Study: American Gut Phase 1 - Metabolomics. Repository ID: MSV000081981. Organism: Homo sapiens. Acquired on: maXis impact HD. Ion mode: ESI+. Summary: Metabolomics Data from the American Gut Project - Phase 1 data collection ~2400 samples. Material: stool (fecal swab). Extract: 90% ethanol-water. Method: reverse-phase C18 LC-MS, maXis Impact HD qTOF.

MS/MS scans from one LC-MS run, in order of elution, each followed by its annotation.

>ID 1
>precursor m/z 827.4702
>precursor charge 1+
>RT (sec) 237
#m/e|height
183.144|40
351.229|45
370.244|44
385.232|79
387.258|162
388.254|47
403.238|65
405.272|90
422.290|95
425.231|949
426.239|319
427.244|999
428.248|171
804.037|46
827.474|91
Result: Likely formula C24H34O5 ([2M+Na]+, ion C48H68NaO10+). Likely class: Steroids and steroid derivatives. This ion alone may not settle the call. (p = 0.90).
Assigned peaks: 351.229 C22H32NaO2+; 425.231 C24H34NaO5+; 426.239 C24H35NaO5+•; 427.244 C33H31+; 827.474 C48H68NaO10+ precursor

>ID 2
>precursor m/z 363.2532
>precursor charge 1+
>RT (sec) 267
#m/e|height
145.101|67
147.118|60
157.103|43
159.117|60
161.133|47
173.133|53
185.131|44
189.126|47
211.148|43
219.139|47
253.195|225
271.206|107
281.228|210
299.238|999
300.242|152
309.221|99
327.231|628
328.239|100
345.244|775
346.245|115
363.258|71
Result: Composition C22H35O4+; not identified further. (p = 1.00).
Assigned peaks: 145.101 C11H13+; 147.118 C11H15+; 159.117 C12H15+; 161.133 C12H17+; 173.133 C13H17+; 219.139 C14H19O2+; 253.195 C19H25+; 271.206 C19H27O+; 281.228 C21H29+; 299.238 C21H31O+; 309.221 C22H29O+; 345.244 C22H33O3+; 363.258 C22H35O4+ precursor

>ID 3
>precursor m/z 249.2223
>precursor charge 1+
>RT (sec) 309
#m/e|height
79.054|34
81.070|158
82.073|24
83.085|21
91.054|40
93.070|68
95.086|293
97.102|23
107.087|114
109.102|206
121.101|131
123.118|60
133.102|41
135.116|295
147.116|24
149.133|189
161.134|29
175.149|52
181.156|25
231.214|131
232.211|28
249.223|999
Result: Composition C17H29O+; not identified further. (p = 1.00).
Assigned peaks: 79.054 C6H7+; 81.070 C6H9+; 83.085 C6H11+; 91.054 C7H7+; 93.070 C7H9+; 95.086 C7H11+; 97.102 C7H13+; 107.087 C8H11+; 109.102 C8H13+; 121.101 C9H13+; 123.118 C9H15+; 133.102 C10H13+; 135.116 C10H15+; 149.133 C11H17+; 161.134 C12H17+; 175.149 C13H19+; 249.223 C17H29O+ precursor

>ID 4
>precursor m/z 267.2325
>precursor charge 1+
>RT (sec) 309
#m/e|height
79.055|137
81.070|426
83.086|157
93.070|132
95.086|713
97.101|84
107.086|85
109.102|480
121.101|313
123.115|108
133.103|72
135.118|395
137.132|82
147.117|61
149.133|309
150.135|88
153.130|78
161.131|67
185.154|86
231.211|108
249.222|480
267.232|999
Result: Composition C17H31O2+; not identified further. (p = 0.99).
Assigned peaks: 79.055 C6H7+; 81.070 C6H9+; 83.086 C6H11+; 93.070 C7H9+; 95.086 C7H11+; 107.086 C8H11+; 109.102 C8H13+; 121.101 C9H13+; 133.103 C10H13+; 135.118 C10H15+; 149.133 C11H17+; 185.154 C11H21O2+; 231.211 C17H27+; 249.222 C17H29O+; 267.232 C17H31O2+ precursor

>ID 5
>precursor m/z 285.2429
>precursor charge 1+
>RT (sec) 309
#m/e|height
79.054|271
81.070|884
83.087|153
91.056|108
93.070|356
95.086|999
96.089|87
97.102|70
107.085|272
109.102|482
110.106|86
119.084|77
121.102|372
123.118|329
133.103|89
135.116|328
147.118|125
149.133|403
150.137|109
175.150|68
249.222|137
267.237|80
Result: Composition C17H33O3+; not identified further. (p = 0.99).
Assigned peaks: 79.054 C6H7+; 81.070 C6H9+; 83.087 C6H11+; 93.070 C7H9+; 95.086 C7H11+; 97.102 C7H13+; 107.085 C8H11+; 109.102 C8H13+; 121.102 C9H13+; 123.118 C9H15+; 147.118 C11H15+; 149.133 C11H17+; 249.222 C17H29O+

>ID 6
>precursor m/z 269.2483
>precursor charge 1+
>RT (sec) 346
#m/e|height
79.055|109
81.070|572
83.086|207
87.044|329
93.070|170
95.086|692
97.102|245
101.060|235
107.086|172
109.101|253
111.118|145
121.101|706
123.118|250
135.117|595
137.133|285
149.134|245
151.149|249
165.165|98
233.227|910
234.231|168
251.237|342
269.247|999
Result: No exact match. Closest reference: Lactobacillic acid, CCCCCCC1CC1CCCCCCCCCC(=O)O ([M+H]+ 297.2788), shifted by -28.0313 (-C2H4). So [M+H]+ of C17H32O2. Treat the relationship as a lead only.
Assigned peaks: 79.055 C6H7+; 81.070 C6H9+; 83.086 C6H11+; 87.044 C4H7O2+; 93.070 C7H9+; 95.086 C7H11+; 97.102 C7H13+; 101.060 C5H9O2+; 107.086 C8H11+; 109.101 C8H13+; 111.118 C8H15+; 121.101 C9H13+; 123.118 C9H15+; 135.117 C10H15+; 137.133 C10H17+; 151.149 C11H19+; 165.165 C12H21+; 233.227 C17H29+; 251.237 C17H31O+; 269.247 C17H33O2+ precursor

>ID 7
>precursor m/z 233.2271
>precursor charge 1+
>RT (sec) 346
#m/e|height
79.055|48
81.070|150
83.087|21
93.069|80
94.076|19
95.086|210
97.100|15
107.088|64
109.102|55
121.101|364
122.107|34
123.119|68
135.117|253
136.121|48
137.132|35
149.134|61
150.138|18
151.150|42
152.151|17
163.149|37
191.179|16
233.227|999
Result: Composition C17H29+; not identified further. (p = 1.00).
Chance of each structure for C17H30O [M+H-H2O]+: heptadeca-7,9,12-trien-6-ol, CCCCC=CCC=CC=CC(O)CCCCC (0.08); C=CCCCCCC(O)C=CC=CCCCCC (in silico) (0.04); something else (0.88)
Assigned peaks: 79.055 C6H7+; 81.070 C6H9+; 95.086 C7H11+; 109.102 C8H13+; 121.101 C9H13+; 135.117 C10H15+; 137.132 C10H17+; 163.149 C12H19+; 191.179 C14H23+; 233.227 C17H29+ precursor

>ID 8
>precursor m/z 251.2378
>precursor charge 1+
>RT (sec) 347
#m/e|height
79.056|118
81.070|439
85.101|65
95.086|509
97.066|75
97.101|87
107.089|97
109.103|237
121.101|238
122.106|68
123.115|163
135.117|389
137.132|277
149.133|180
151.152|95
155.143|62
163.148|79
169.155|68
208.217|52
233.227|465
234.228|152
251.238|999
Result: Composition C17H31O+; not identified further. (p = 1.00) May be an in-source fragment of 6.
Assigned peaks: 81.070 C6H9+; 85.101 C6H13+; 95.086 C7H11+; 97.066 C6H9O+; 97.101 C7H13+; 121.101 C9H13+; 135.117 C10H15+; 137.132 C10H17+; 149.133 C11H17+; 155.143 C10H19O+; 163.148 C12H19+; 233.227 C17H29+; 251.238 C17H31O+ precursor

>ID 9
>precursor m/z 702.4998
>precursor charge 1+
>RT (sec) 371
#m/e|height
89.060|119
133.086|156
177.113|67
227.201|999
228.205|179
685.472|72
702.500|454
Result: Likely formula C34H68O13 ([M+NH4]+, ion C34H72NO13+). (p = 0.93).
Chance of each structure for C34H68O13 [M+NH4]+: CCCCCCCCCCCC(=O)OCCOCCOCCOCCOCCOCCOCCOCCOCCOCCOCCO (0.44); something else (0.56)
Assigned peaks: 89.060 C4H9O2+; 133.086 C6H13O3+; 177.113 C8H17O4+; 227.201 C14H27O2+; 685.472 C34H69O13+; 702.500 C34H72NO13+ precursor

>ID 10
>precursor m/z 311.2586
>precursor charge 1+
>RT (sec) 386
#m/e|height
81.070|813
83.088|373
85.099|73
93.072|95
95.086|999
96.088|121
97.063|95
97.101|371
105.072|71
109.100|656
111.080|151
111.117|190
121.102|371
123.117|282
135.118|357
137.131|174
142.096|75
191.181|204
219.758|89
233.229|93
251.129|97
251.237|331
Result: Composition C19H35O3+; not identified further. Likely class: Fatty Acyls. (p = 1.00).
Assigned peaks: 81.070 C6H9+; 95.086 C7H11+; 97.101 C7H13+; 111.080 C7H11O+; 111.117 C8H15+; 121.102 C9H13+; 123.117 C9H15+; 135.118 C10H15+; 191.181 C14H23+; 251.237 C17H31O+

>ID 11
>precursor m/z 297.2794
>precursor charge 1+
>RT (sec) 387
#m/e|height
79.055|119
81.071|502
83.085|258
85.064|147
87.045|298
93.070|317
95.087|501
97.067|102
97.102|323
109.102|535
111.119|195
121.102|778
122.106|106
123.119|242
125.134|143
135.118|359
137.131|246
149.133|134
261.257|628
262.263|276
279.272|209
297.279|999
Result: Composition C19H37O2+; not identified further. (p = 1.00).
Assigned peaks: 79.055 C6H7+; 81.071 C6H9+; 83.085 C6H11+; 85.064 C5H9O+; 87.045 C4H7O2+; 93.070 C7H9+; 95.087 C7H11+; 97.102 C7H13+; 109.102 C8H13+; 121.102 C9H13+; 135.118 C10H15+; 149.133 C11H17+; 261.257 C19H33+; 297.279 C19H37O2+ precursor

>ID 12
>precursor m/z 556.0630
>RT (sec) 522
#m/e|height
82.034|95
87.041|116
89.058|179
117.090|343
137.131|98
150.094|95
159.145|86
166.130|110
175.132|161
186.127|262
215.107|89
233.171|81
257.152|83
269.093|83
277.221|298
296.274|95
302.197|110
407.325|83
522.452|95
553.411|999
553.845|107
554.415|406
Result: Not annotated.

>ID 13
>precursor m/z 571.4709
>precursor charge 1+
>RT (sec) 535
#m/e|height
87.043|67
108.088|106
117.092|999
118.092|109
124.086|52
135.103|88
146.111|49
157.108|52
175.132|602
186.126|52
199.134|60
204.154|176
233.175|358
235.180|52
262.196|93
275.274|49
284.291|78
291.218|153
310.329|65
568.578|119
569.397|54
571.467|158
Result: Composition C35H64NaO4+; not identified further. This ion alone may not settle the call. (p = 0.94).
Assigned peaks: 117.092 C6H13O2+; 135.103 C6H15O3+; 199.134 C11H19O3+; 233.175 C12H25O4+; 275.274 C20H35+; 571.467 C35H64NaO4+ precursor
